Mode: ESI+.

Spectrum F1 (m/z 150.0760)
56.050 24 C3H6N+ (C2H6O4 lost)
57.034 33 C3H5O+ (C2H7NO3 lost)
60.045 7 C2H6NO+ (C3H6O3 lost)
65.039 6
67.055 7
68.050 6 C4H6N+ (CH6O4 lost)
72.045 9 C3H6NO+ (C2H6O3 lost)
73.029 5 C3H5O2+ (C2H7NO2 lost)
73.053 22
79.055 8
81.070 9
84.045 8 C4H6NO+ (CH6O3 lost)
86.060 13 C4H8NO+ (CH2O2 + H2O lost)
90.055 100 C3H8NO2+ (C2H4O2 lost)
93.034 14
93.070 8
95.049 6
95.086 14
104.071 32 C4H10NO2+ (CH2O2 lost)
107.086 14
109.065 9
109.102 9
111.044 20
120.066 12 C4H10NO3+ (CH2O lost)
122.081 19 C4H12NO3+ (CO lost)
123.080 6
125.060 21
132.066 66 C5H10NO3+ (H2O lost)
-> The ion is C5H12NO4+. Confidence 0.99. RT = 0.3 min

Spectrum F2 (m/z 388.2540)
74.097 31
89.060 100 C4H9O2+
111.034 6
112.027 7
133.086 38
149.023 16 C8H5O3+
229.009 8
231.091 7
303.333 7
341.358 7
379.213 7
-> The ion is C16H38NO9+. Confidence 0.91. RT = 1.9 min

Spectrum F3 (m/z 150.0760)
56.050 31 C3H6N+ (C2H6O4 lost)
57.034 34 C3H5O+ (C2H7NO3 lost)
58.029 8 C2H4NO+ (C3H8O3 lost)
65.039 9
68.050 8 C4H6N+ (CH6O4 lost)
80.946 7
84.045 8 C4H6NO+ (CH6O3 lost)
86.061 21 C4H8NO+ (CH2O2 + H2O lost)
88.076 8 C4H10NO+ (CH2O3 lost)
90.904 7
93.034 25
93.070 7
100.025 12
104.071 45 C4H10NO2+ (CH2O2 lost)
105.963 24
107.086 11
107.960 18
109.065 8
111.044 28
116.967 16
122.081 25 C4H12NO3+ (CO lost)
123.080 7
125.060 20
128.019 23
132.066 100 C5H10NO3+ (H2O lost)
132.102 17
139.982 7
146.030 7
-> Ion C5H12NO4+, likely [M+H]+ of C5H11NO4; structure open. Confidence 0.92. RT = 0.7 min

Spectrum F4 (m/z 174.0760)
56.050 24 C3H6N+
57.034 100 C3H5O+
59.050 28 C3H7O+
81.070 11 C6H9+ (CH3NO4 lost)
86.060 10 C4H8NO+ (C3H4O3 lost)
87.044 10 C4H7O2+ (C3H5NO2 lost)
88.022 32
91.055 11
104.071 31 C4H10NO2+ (C3H2O2 lost)
105.070 13
107.085 12
119.085 20
121.101 16
128.071 23 C6H10NO2+ (CH2O2 lost)
131.085 19
132.065 19 C5H10NO3+ (C2H2O lost)
132.080 28
133.101 11
146.081 35 C6H12NO3+ (CO lost)
148.097 40
149.097 10
158.081 12
158.095 9
159.103 13
159.117 13
167.054 11
169.034 11
174.076 56 C7H12NO4+ precursor
-> The ion is C7H12NO4+. Confidence 0.98. RT = 0.4 min.
Structure candidates for C7H11NO4 [M+H]+, most likely first: 2-(2-oxobutanoylamino)propanoic acid, CCC(=O)C(=O)NC(C)C(=O)O 12%; something else 88%

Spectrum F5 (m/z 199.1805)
55.055 6 C4H7+
57.034 18 C3H5O+
69.034 4 C4H5O+
72.045 9 C3H6NO+
74.097 100 C4H12N+
75.100 4
83.086 7 C6H11+
100.076 32 C5H10NO+ (C6H13N lost)
126.016 6
128.951 6
146.961 5
152.032 10
155.975 7
164.032 5
172.097 4
176.981 6
177.956 6
194.943 12
199.181 20 C11H23N2O+ precursor
-> Ion C11H23N2O+, likely [M+H]+ of C11H22N2O; structure open. Likely class: Organic carbonic acids and derivatives. Confidence 0.93. RT = 1.0 min.
Structure candidates for C11H22N2O [M+H]+, most likely first: 3-cyclohexyl-1,1-diethylurea, CCN(CC)C(=O)NC1CCCCC1 45%; something else 55%

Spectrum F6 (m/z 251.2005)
54.955 6
57.034 8 C3H5O+
57.070 12 C4H9+
59.050 100 C3H7O+
67.054 6 C5H7+
69.070 6 C5H9+
81.070 13 C6H9+
93.069 7 C7H9+
95.086 18 C7H11+
104.107 11
107.086 12 C8H11+
109.065 7 C7H9O+
109.101 16 C8H13+
117.091 8 C6H13O2+
119.086 10 C9H11+
121.101 15
122.972 5
135.117 6
147.117 7 C11H15+
151.130 5
191.179 56 C14H23+ (C2H4O2 lost)
192.182 10
198.128 6
200.917 7
218.928 6
233.189 12
251.201 10 C16H27O2+ precursor
-> Ion C16H27O2+, likely [M+H]+ of C16H26O2; structure open. Confidence 0.97. RT = 2.6 min.
Structure candidates for C16H26O2 [M+H]+, most likely first: Sclareolide, CC1(C)CCCC2(C)C1CCC1(C)OC(=O)CC12 17%; CC1CCC2C(C)(C)CCCC23OC(=O)CC13C 10%; COC(=O)C1(C)CCCC2(C)C(C)=C(C)CCC12 5%; (2,4,9,9-tetramethylspiro[4.5]dec-2-en-10-yl) acetate, CC(=O)OC1C(C)(C)CCCC12CC(C)=CC2C 5%; something else 63%

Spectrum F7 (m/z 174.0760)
55.935 6
56.050 15 C3H6N+
57.034 100 C3H5O+
59.050 8 C3H7O+
69.034 5 C4H5O+
72.045 9 C3H6NO+
86.061 12 C4H8NO+ (C3H4O3 lost)
87.044 8 C4H7O2+ (C3H5NO2 lost)
92.901 8
98.060 5 C5H8NO+ (C2H4O3 lost)
104.071 35 C4H10NO2+ (C3H2O2 lost)
105.055 9 C4H9O3+ (C3H3NO lost)
118.065 6
125.002 9
128.071 25 C6H10NO2+ (CH2O2 lost)
128.951 12
131.002 6
131.085 6
132.066 18 C5H10NO3+ (C2H2O lost)
132.080 19
133.927 7
146.081 45 C6H12NO3+ (CO lost)
146.961 7
148.097 55
149.012 12
151.938 15
158.081 19
174.076 49 C7H12NO4+ precursor
-> The ion is C7H12NO4+. Confidence 0.98. RT = 1.0 min

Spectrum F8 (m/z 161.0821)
54.035 19 C3H4N+
57.034 10
66.034 8 C4H4N+ (C4H5N3 lost)
67.030 12 C3H3N2+ (C5H6N2 lost)
68.050 56 C4H6N+ (C4H3N3 lost)
69.045 14 C3H5N2+ (C5H4N2 lost)
79.030 21 C4H3N2+ (C4H6N2 lost)
83.037 14
91.055 7
92.050 11 C6H6N+ (C2H3N3 lost)
93.045 87 C5H5N2+ (C3H4N2 lost)
95.061 24 C5H7N2+ (C3H2N2 lost)
96.045 31
104.071 13
105.034 9
105.070 15
107.086 8
108.056 7 C5H6N3+ (C3H3N lost)
111.056 10
119.060 20 C7H7N2+ (CH2N2 lost)
119.086 10
120.056 98 C6H6N3+ (C2H3N lost)
121.064 35 C6H7N3+•
133.065 56
133.101 8
134.071 23
136.050 7
161.082 100 C8H9N4+ precursor
-> The ion is C8H9N4+. Confidence 1.00. RT = 0.3 min

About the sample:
Source given for the study: environmental samples
Acquired on: Q Exactive HF
Preparation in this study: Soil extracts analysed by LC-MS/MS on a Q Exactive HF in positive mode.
Method: positive mode LC-MS/MS, Q Exactive HF
Setting: forest
Material: forest soil
Data set: Tuebingen Forest Soil Meta-Metabolome
